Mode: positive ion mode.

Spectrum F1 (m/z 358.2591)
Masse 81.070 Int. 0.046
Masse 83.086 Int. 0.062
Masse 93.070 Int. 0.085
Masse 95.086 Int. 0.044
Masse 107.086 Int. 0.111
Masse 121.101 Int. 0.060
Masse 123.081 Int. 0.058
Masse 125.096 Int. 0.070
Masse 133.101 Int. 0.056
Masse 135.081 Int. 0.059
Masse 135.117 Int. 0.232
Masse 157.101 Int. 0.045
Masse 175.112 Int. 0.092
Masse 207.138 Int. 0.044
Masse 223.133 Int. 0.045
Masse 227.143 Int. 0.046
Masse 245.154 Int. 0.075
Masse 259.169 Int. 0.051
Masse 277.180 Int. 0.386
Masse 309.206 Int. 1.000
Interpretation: C19H36NO5+; most likely C19H32O5 as [M+NH4]+. No structure assigned. It comes off at 631 s.
Annotated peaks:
  m/z 309.206 C18H29O4+ (loss of CH7NO)
  m/z 277.180 C17H25O3+ (loss of C2H11NO2)
  m/z 259.169 C17H23O2+ (loss of C2H13NO3)
  m/z 245.154 C16H21O2+
  m/z 227.143 C16H19O+
  m/z 175.112 C12H15O+
  m/z 157.101 C12H13+
  m/z 135.117 C10H15+
  m/z 135.081 C9H11O+
  m/z 133.101 C10H13+
  m/z 125.096 C8H13O+
  m/z 123.081 C8H11O+
  m/z 121.101 C9H13+
  m/z 107.086 C8H11+
  m/z 95.086 C7H11+
  m/z 93.070 C7H9+
  m/z 83.086 C6H11+
  m/z 81.070 C6H9+

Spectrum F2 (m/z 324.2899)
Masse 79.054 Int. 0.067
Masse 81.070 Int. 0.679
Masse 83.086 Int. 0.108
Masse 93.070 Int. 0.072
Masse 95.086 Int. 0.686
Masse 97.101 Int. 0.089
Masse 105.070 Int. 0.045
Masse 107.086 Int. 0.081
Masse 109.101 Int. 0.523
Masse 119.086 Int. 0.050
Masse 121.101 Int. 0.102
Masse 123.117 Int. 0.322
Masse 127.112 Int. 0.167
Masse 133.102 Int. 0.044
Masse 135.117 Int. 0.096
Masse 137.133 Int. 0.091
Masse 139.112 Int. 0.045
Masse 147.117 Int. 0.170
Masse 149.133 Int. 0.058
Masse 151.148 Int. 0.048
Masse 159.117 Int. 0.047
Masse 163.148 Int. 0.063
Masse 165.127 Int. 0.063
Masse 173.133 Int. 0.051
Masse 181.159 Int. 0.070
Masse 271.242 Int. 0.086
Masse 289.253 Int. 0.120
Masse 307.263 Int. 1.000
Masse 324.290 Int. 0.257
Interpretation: The ion is C20H38NO2+. It comes off at 631 s.
Annotated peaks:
  m/z 324.290 precursor
  m/z 307.263 C20H35O2+ (loss of NH3)
  m/z 289.253 C20H33O+ (loss of H2O + NH3)
  m/z 271.242 C20H31+ (loss of 2 H2O + NH3)
  m/z 181.159 C12H21O+
  m/z 173.133 C13H17+
  m/z 165.127 C11H17O+
  m/z 163.148 C12H19+
  m/z 159.117 C12H15+
  m/z 151.148 C11H19+
  m/z 149.133 C11H17+
  m/z 147.117 C11H15+
  m/z 139.112 C9H15O+
  m/z 137.133 C10H17+
  m/z 135.117 C10H15+
  m/z 133.102 C10H13+
  m/z 127.112 C8H15O+
  m/z 123.117 C9H15+
  m/z 121.101 C9H13+
  m/z 119.086 C9H11+
  m/z 109.101 C8H13+
  m/z 107.086 C8H11+
  m/z 105.070 C8H9+
  m/z 97.101 C7H13+
  m/z 95.086 C7H11+
  m/z 93.070 C7H9+
  m/z 83.086 C6H11+
  m/z 81.070 C6H9+
  m/z 79.054 C6H7+

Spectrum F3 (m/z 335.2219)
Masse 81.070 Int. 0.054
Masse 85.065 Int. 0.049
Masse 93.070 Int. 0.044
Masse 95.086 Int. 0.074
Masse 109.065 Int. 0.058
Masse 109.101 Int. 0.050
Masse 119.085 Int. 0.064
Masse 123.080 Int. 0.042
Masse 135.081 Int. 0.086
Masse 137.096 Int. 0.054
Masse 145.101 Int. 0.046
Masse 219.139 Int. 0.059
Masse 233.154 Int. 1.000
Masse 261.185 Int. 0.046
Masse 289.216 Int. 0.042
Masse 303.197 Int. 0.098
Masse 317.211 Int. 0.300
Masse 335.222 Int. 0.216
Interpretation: The ion is C20H31O4+. It comes off at 629 s.
Annotated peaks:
  m/z 335.222 precursor
  m/z 317.211 C20H29O3+ (loss of H2O)
  m/z 289.216 C19H29O2+ (loss of CH2O2)
  m/z 261.185 C17H25O2+ (loss of C3H6O2)
  m/z 233.154 C15H21O2+
  m/z 219.139 C14H19O2+
  m/z 145.101 C11H13+
  m/z 137.096 C9H13O+
  m/z 135.081 C9H11O+
  m/z 123.080 C8H11O+
  m/z 119.085 C9H11+
  m/z 109.101 C8H13+
  m/z 109.065 C7H9O+
  m/z 95.086 C7H11+
  m/z 93.070 C7H9+
  m/z 85.065 C5H9O+
  m/z 81.070 C6H9+

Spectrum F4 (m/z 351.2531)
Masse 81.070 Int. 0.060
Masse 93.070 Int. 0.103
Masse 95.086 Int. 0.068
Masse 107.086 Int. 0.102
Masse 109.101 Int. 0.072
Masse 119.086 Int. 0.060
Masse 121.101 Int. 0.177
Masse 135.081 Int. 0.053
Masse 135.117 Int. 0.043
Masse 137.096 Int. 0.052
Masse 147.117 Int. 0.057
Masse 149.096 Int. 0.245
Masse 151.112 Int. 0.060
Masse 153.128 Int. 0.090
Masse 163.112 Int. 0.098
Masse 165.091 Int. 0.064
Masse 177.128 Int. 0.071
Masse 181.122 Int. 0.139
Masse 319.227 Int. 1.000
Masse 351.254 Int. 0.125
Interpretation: The ion is C21H35O4+. It comes off at 628 s.
Annotated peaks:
  m/z 351.254 precursor
  m/z 319.227 C20H31O3+ (loss of CH4O)
  m/z 181.122 C11H17O2+
  m/z 177.128 C12H17O+
  m/z 165.091 C10H13O2+
  m/z 163.112 C11H15O+
  m/z 153.128 C10H17O+
  m/z 151.112 C10H15O+
  m/z 149.096 C10H13O+
  m/z 147.117 C11H15+
  m/z 137.096 C9H13O+
  m/z 135.117 C10H15+
  m/z 135.081 C9H11O+
  m/z 121.101 C9H13+
  m/z 119.086 C9H11+
  m/z 109.101 C8H13+
  m/z 107.086 C8H11+
  m/z 95.086 C7H11+
  m/z 93.070 C7H9+
  m/z 81.070 C6H9+

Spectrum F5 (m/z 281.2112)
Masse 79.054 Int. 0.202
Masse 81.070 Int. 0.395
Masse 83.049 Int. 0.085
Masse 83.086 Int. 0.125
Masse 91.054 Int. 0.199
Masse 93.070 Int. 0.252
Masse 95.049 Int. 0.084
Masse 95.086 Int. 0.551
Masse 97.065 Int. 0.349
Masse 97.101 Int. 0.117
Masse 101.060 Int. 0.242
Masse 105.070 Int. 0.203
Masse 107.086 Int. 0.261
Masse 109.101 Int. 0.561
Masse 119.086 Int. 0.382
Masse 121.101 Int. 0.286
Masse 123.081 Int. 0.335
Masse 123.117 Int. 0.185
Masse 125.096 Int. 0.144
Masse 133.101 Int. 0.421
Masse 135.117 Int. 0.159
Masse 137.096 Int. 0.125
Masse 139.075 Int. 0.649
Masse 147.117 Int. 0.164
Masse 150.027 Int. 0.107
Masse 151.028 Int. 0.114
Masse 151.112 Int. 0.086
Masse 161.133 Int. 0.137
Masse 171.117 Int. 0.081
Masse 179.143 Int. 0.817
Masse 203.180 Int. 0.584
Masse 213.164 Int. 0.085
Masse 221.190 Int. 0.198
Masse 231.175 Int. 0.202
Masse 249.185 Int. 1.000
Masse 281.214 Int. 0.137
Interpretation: The ion is C17H29O3+. It comes off at 629 s.
Annotated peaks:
  m/z 281.214 precursor
  m/z 249.185 C16H25O2+ (loss of CH4O)
  m/z 231.175 C16H23O+ (loss of CH6O2)
  m/z 221.190 C15H25O+ (loss of C2H4O2)
  m/z 213.164 C16H21+ (loss of CH8O3)
  m/z 203.180 C15H23+ (loss of C2H6O3)
  m/z 179.143 C12H19O+
  m/z 161.133 C12H17+
  m/z 151.112 C10H15O+
  m/z 147.117 C11H15+
  m/z 139.075 C8H11O2+
  m/z 137.096 C9H13O+
  m/z 135.117 C10H15+
  m/z 133.101 C10H13+
  m/z 125.096 C8H13O+
  m/z 123.117 C9H15+
  m/z 123.081 C8H11O+
  m/z 121.101 C9H13+
  m/z 119.086 C9H11+
  m/z 109.101 C8H13+
  m/z 107.086 C8H11+
  m/z 105.070 C8H9+
  m/z 101.060 C5H9O2+
  m/z 97.101 C7H13+
  m/z 97.065 C6H9O+
  m/z 95.086 C7H11+
  m/z 95.049 C6H7O+
  m/z 93.070 C7H9+
  m/z 91.054 C7H7+
  m/z 83.086 C6H11+
  m/z 83.049 C5H7O+
  m/z 81.070 C6H9+
  m/z 79.054 C6H7+

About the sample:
Source given for the study: Ocean Environmental Samples
Instrument: Q Exactive
Method: Q Exactive LC-MS
Study: 220420 PlumesBlooms EnvMetabOrbi
Keywords: Ocean
